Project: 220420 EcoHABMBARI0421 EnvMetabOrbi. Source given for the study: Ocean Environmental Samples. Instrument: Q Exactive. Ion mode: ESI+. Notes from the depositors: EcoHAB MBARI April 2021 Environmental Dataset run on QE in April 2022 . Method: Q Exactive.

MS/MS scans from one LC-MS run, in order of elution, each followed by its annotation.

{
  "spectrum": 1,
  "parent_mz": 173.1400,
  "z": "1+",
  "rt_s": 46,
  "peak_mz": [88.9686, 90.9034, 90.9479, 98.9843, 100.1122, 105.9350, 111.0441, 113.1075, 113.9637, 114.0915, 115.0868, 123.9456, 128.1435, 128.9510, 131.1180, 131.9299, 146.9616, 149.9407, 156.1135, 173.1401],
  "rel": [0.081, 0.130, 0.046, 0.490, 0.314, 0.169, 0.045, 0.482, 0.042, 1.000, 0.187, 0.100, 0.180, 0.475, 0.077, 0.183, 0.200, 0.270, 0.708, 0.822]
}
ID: Ion C7H17N4O+, likely [M+H]+ of C7H16N4O; structure open. Estimated probability 0.98.
Ranked candidates for C7H16N4O [M+H]+: Acetylagmatine, CC(=O)NCCCCNC(=N)N (31%); other (69%)
Annotated peaks: m/z 173.1401 precursor; m/z 156.1135 C7H14N3O+ (NH3 lost); m/z 131.1180 C6H15N2O+ (CH2N2 lost); m/z 115.0868 C5H11N2O+ (C2H6N2 lost); m/z 114.0915 C6H12NO+ (CH5N3 lost); m/z 113.1075 C6H13N2+ (CH4N2O lost); m/z 100.1122 C6H14N+ (CH3N3O lost)

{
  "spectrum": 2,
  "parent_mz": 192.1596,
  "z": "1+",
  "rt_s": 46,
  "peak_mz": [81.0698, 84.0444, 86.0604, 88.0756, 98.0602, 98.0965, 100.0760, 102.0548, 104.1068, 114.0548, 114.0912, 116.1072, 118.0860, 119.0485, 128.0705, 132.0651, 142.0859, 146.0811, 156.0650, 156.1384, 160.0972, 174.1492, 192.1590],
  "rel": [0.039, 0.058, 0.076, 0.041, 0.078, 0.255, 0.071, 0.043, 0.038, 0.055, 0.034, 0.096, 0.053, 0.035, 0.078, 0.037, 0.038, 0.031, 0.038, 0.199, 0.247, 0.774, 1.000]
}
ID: Ion C9H22NO3+, likely [M+H]+ of C9H21NO3; structure open. Estimated probability 0.95.
Ranked candidates for C9H21NO3 [M+H]+: Triisopropanolamine, CC(O)CN(CC(C)O)CC(C)O (12%); other (88%)
Annotated peaks: m/z 192.1590 precursor; m/z 174.1492 C9H20NO2+ (H2O lost); m/z 156.1384 C9H18NO+ (2 H2O lost); m/z 118.0860 C5H12NO2+ (C4H10O lost); m/z 116.1072 C6H14NO+ (C3H8O2 lost); m/z 114.0912 C6H12NO+ (C3H10O2 lost); m/z 104.1068 C5H14NO+ (C4H8O2 lost); m/z 102.0548 C4H8NO2+ (C5H14O lost); m/z 100.0760 C5H10NO+ (C4H12O2 lost); m/z 98.0965 C6H12N+ (C3H10O3 lost); m/z 98.0602 C5H8NO+ (C4H14O2 lost); m/z 88.0756 C4H10NO+; m/z 86.0604 C4H8NO+; m/z 84.0444 C4H6NO+; m/z 81.0698 C6H9+

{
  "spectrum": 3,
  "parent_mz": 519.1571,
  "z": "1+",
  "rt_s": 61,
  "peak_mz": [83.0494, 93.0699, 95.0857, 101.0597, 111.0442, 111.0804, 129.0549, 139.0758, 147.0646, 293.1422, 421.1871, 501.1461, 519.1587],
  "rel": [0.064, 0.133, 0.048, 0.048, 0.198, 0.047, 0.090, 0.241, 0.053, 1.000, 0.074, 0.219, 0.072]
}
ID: Formula only (level 4): C20H21F2N10O3P, [M+H]+.
Annotated peaks: m/z 519.1587 precursor; m/z 95.0857 C7H11+; m/z 93.0699 C7H9+
